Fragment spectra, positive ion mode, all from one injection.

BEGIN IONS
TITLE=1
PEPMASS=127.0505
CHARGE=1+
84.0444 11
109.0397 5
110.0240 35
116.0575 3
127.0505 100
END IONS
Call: Likely formula C5H6N2O2 ([M+H]+, ion C5H7N2O2+). Likely class: Diazines. Retention time: 2.8 min. CE 30.
Assigned peaks: 84.0444 C4H6NO+ (loss of HNCO); 109.0397 C5H5N2O+ (loss of H2O); 110.0240 C5H4NO2+ (loss of NH3); 127.0505 C5H7N2O2+ precursor
Structure candidates for C5H6N2O2 [M+H]+, most likely first: Thymine, Cc1cnc(O)nc1O: 0.32; 6-methyl-1H-pyrimidine-2,4-dione, Cc1cc(=O)[nH]c(=O)[nH]1: 0.07; something else: 0.61

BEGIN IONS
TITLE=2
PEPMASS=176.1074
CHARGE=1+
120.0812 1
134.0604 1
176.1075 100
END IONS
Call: Composition C11H14NO+; not identified further. Retention time: 2.9 min. CE 30.
Assigned peaks: 120.0812 C8H10N+ (loss of C3H4O); 134.0604 C8H8NO+ (loss of C3H6); 176.1075 C11H14NO+ precursor

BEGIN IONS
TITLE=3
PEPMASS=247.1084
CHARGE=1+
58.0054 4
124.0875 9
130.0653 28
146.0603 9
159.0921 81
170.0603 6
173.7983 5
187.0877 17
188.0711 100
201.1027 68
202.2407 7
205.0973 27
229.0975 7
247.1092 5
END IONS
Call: N-Acetyltryptophan, C13H14N2O3, [M+H]+, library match (level 2). SMILES CC(O)=NC(Cc1c[nH]c2ccccc12)C(=O)O. Belongs to Organic acids and derivatives / Carboxylic acids and derivatives. Retention time: 2.9 min. CE 30.
Assigned peaks: 130.0653 C9H8N+ indolylmethyl (quinolinium); 146.0603 C9H8NO+; 159.0921 C10H11N2+ tryptophan immonium; 170.0603 C11H8NO+ (loss of C2H7NO2); 187.0877 C11H11N2O+ (loss of C2H4O2); 188.0711 C11H10NO2+ from *C(Cc1c[nH]c2ccccc12)C(=O)O; 201.1027 C12H13N2O+ (loss of CH2O2); 205.0973 C11H13N2O2+ (loss of C2H2O); 229.0975 C13H13N2O2+ (loss of H2O); 247.1092 C13H15N2O3+ precursor

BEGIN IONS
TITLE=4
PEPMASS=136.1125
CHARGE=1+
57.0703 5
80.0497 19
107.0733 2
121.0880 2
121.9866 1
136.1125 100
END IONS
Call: Composition C9H14N+; not identified further. Retention time: 2.9 min. CE 30.
Assigned peaks: 57.0703 C4H9+ (loss of C5H5N); 80.0497 C5H6N+ (loss of C4H8); 107.0733 C7H9N+•; 136.1125 C9H14N+ precursor

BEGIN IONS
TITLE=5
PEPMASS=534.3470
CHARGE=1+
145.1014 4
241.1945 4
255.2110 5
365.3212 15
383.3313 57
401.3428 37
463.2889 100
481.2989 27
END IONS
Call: Likely formula C27H48O7S ([M+NH4]+, ion C27H52NO7S+). Likely class: Steroids and steroid derivatives. Retention time: 2.9 min. CE 30.
Assigned peaks: 145.1014 C11H13+; 255.2110 C19H27+; 463.2889 C27H43O4S+ (loss of H9NO3); 481.2989 C27H45O5S+ (loss of 2 H2O + NH3)

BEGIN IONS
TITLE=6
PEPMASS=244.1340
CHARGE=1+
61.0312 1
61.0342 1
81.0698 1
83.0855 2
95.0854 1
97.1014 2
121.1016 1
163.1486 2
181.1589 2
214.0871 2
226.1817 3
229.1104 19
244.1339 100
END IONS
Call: Tentative composition C15H18NO2+. Retention time: 2.9 min. CE 30.
Assigned peaks: 81.0698 C6H9+; 83.0855 C6H11+; 97.1014 C7H13+; 214.0871 C13H12NO2+ (loss of C2H6); 229.1104 C14H15NO2+•; 244.1339 C15H18NO2+ precursor

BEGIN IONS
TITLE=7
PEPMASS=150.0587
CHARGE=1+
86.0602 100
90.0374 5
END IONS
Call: Likely formula C5H11NO2S ([M+H]+, ion C5H12NO2S+). Retention time: 2.9 min. CE 30.
Assigned peaks: 86.0602 C4H8NO+ (loss of CH4OS); 90.0374 C3H8NS+ (loss of C2H4O2)

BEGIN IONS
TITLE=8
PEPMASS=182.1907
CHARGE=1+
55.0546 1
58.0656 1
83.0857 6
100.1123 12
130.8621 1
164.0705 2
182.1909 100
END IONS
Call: Composition C12H24N+; not identified further. Retention time: 3.0 min. CE 30.
Assigned peaks: 55.0546 C4H7+; 58.0656 C3H8N+; 83.0857 C6H11+ (loss of C6H13N); 100.1123 C6H14N+ (loss of C6H10); 182.1909 C12H24N+ precursor

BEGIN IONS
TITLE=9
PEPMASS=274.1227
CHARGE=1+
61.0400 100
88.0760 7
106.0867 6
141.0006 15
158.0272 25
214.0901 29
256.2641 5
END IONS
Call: Ion C11H20N3O3S+; neutral C11H19N3O3S, RDBE 4; structure open. Retention time: 3.0 min. CE 30.
Assigned peaks: 88.0760 C4H10NO+; 106.0867 C4H12NO2+; 141.0006 C6H5O2S+; 158.0272 C6H8NO2S+; 214.0901 C10H16NO2S+ (loss of CH4N2O)

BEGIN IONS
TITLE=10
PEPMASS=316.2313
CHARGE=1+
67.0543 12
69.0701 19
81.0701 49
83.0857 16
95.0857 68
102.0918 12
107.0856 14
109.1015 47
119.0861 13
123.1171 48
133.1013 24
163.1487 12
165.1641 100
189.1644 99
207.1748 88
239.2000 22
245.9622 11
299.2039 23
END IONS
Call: Best formula C17H33NO2S as [M+H]+; not identified further. Retention time: 3.0 min. CE 30.
Assigned peaks: 67.0543 C5H7+; 69.0701 C5H9+; 81.0701 C6H9+; 83.0857 C6H11+; 95.0857 C7H11+; 102.0918 C5H12NO+; 107.0856 C8H11+; 109.1015 C8H13+; 119.0861 C9H11+; 123.1171 C9H15+; 133.1013 C10H13+; 163.1487 C12H19+; 165.1641 C12H21+; 189.1644 C14H21+; 207.1748 C14H23O+; 299.2039 C17H31O2S+ (loss of NH3)

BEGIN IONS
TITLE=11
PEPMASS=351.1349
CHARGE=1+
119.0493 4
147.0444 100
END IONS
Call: Likely formula C20H18N2O4 ([M+H]+, ion C20H19N2O4+). Retention time: 3.1 min. CE 30.
Assigned peaks: 147.0444 C9H7O2+
Structure candidates for C20H18N2O4 [M+H]+, most likely first: O=C(C=Cc1ccc(O)cc1)NC(Cc1c[nH]c2ccccc12)C(=O)O: 0.38; something else: 0.62

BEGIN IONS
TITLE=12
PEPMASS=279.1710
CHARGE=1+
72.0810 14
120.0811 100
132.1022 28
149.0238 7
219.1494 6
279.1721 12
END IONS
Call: Likely formula C15H22N2O3 ([M+H]+, ion C15H23N2O3+). Likely class: Carboxylic acids and derivatives. Retention time: 3.1 min. CE 30.
Assigned peaks: 72.0810 C4H10N+; 120.0811 C8H10N+; 132.1022 C6H14NO2+; 149.0238 C8H5O3+; 219.1494 C13H19N2O+ (loss of C2H4O2); 279.1721 C15H23N2O3+ precursor

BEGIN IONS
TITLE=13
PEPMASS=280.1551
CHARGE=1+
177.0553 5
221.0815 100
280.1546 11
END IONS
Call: Likely formula C15H22NO4 ([M]+, ion C15H22NO4+). Likely class: Cinnamic acids and derivatives. Retention time: 3.2 min. CE 30.
Assigned peaks: 177.0553 C10H9O3+; 221.0815 C12H13O4+ (loss of C3H9N); 280.1546 C15H22NO4+ precursor
Structure candidates for C15H22NO4 [M]+, most likely first: Feruloylcholine, COc1cc(C=CC(=O)OCC[N+](C)(C)C)ccc1O: 0.46; something else: 0.54

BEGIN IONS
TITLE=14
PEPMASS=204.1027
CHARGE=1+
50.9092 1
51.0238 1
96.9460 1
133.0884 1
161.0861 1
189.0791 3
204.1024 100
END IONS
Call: Composition C12H14NO2+; not identified further. Retention time: 3.3 min. CE 30.
Assigned peaks: 51.0238 C4H3+; 189.0791 C11H11NO2+•; 204.1024 C12H14NO2+ precursor

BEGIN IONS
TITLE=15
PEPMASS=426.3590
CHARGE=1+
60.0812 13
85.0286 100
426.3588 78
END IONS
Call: acylcarnitine; CAR 18:1; C25H47NO4; [M+H]+. Double-bond position and branching are not determined. Retention time: 3.3 min. CE 30.
Assigned peaks: 60.0812 C3H10N+; 85.0286 C4H5O2+; 426.3588 C25H48NO4+ precursor

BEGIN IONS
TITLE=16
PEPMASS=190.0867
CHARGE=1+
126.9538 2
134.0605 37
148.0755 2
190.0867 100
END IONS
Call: Composition C11H12NO2+; not identified further. Possibly formed in the source. Retention time: 3.4 min. CE 30.
Assigned peaks: 134.0605 C8H8NO+ (loss of C3H4O); 148.0755 C9H10NO+ (loss of C2H2O); 190.0867 C11H12NO2+ precursor

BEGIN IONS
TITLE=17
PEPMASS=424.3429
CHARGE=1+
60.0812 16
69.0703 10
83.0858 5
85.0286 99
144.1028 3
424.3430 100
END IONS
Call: Composition C25H46NO4+; not identified further. Likely class: Fatty Acyls. Retention time: 3.4 min. CE 30.
Assigned peaks: 60.0812 C3H10N+; 69.0703 C5H9+; 83.0858 C6H11+; 85.0286 C4H5O2+; 424.3430 C25H46NO4+ precursor

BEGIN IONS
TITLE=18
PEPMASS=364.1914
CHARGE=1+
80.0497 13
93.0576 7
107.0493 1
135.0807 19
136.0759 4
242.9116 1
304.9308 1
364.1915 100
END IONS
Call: Likely formula C23H26NO3 ([M]+, ion C23H26NO3+). Likely class: Benzene and substituted derivatives. Retention time: 3.4 min. CE 30.
Assigned peaks: 80.0497 C5H6N+; 93.0576 C6H7N+•; 107.0493 C7H7O+; 135.0807 C9H11O+; 136.0759 C8H10NO+; 364.1915 C23H26NO3+ precursor
Structure candidates for C23H26NO3 [M]+, most likely first: CC(C)(c1ccc(O)cc1)c1ccc(OCC(O)C[n+]2ccccc2)cc1 (in silico): 0.21; something else: 0.79

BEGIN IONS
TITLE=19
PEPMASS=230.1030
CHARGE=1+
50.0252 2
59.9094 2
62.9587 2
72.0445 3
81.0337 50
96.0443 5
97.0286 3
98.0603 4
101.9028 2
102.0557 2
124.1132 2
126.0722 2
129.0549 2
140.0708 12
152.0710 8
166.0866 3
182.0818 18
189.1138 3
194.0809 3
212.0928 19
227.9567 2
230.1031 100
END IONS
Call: Tentative composition C10H16NO5+. Retention time: 3.4 min. CE 30.
Assigned peaks: 72.0445 C3H6NO+; 81.0337 C5H5O+; 96.0443 C5H6NO+; 97.0286 C5H5O2+; 98.0603 C5H8NO+; 102.0557 C4H8NO2+; 129.0549 C6H9O3+; 140.0708 C7H10NO2+ (loss of C3H6O3); 152.0710 C8H10NO2+ (loss of C2H6O3); 166.0866 C9H12NO2+ (loss of CH2O2 + H2O); 182.0818 C9H12NO3+ (loss of CH4O2); 194.0809 C10H12NO3+ (loss of 2 H2O); 212.0928 C10H14NO4+ (loss of H2O); 230.1031 C10H16NO5+ precursor
Structure candidates for C10H17NO6 [M+H-H2O]+, most likely first: C=CC(=O)N(C)C1C(O)OC(CO)C(O)C1O: 0.10; CC(=O)N(C(C)=O)C1COC(CO)C(O)C1O (in silico): 0.05; something else: 0.85

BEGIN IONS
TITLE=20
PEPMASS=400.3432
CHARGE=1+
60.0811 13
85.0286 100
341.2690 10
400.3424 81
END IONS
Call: CAR 16:0, C23H45NO4, [M+H]+; acylcarnitine by its class-specific fragments. Retention time: 3.4 min. CE 30.
Assigned peaks: 60.0811 C3H10N+; 85.0286 C4H5O2+; 341.2690 C20H37O4+ (loss of C3H9N); 400.3424 C23H46NO4+ precursor

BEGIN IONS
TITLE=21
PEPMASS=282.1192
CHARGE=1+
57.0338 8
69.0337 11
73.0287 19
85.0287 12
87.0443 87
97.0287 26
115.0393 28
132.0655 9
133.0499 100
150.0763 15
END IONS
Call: Composition C10H20NO8+; not identified further. Retention time: 3.5 min. CE 30.
Assigned peaks: 57.0338 C3H5O+; 69.0337 C4H5O+; 73.0287 C3H5O2+; 85.0287 C4H5O2+; 87.0443 C4H7O2+; 97.0287 C5H5O2+; 115.0393 C5H7O3+; 133.0499 C5H9O4+; 150.0763 C5H12NO4+

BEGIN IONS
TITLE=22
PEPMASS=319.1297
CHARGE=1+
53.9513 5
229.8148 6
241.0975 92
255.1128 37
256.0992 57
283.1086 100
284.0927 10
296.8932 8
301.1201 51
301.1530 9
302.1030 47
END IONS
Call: Likely formula C16H18N2O5 ([M+H]+, ion C16H19N2O5+). Retention time: 3.5 min. CE 30.
Assigned peaks: 241.0975 C14H13N2O2+ (loss of C2H6O3); 255.1128 C15H15N2O2+ (loss of CH2O2 + H2O); 283.1086 C16H15N2O3+ (loss of 2 H2O); 284.0927 C16H14NO4+ (loss of H2O + NH3); 302.1030 C16H16NO5+ (loss of NH3)
Structure candidates for C16H18N2O5 [M+H]+, most likely first: C=CC1=C(C)C(=O)NC1(O)C=C1NC(=O)C(CCC(=O)O)=C1C: 0.19; C=CC1=C(C)C(O)(C=C2NC(=O)C(CCC(=O)O)=C2C)NC1=O: 0.11; C=CC1=C(C)C(=O)NC1=CC1(O)NC(=O)C(CCC(=O)O)=C1C: 0.06; something else: 0.64

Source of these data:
Organism or sample type: Homo sapiens
MS platform: Thermo Q Exactive Plus Orbitrap
Sample: material: jejunum lumen supernatant; method: HILIC, positive mode; time: time point 9; factor: Time point 9
Dataset: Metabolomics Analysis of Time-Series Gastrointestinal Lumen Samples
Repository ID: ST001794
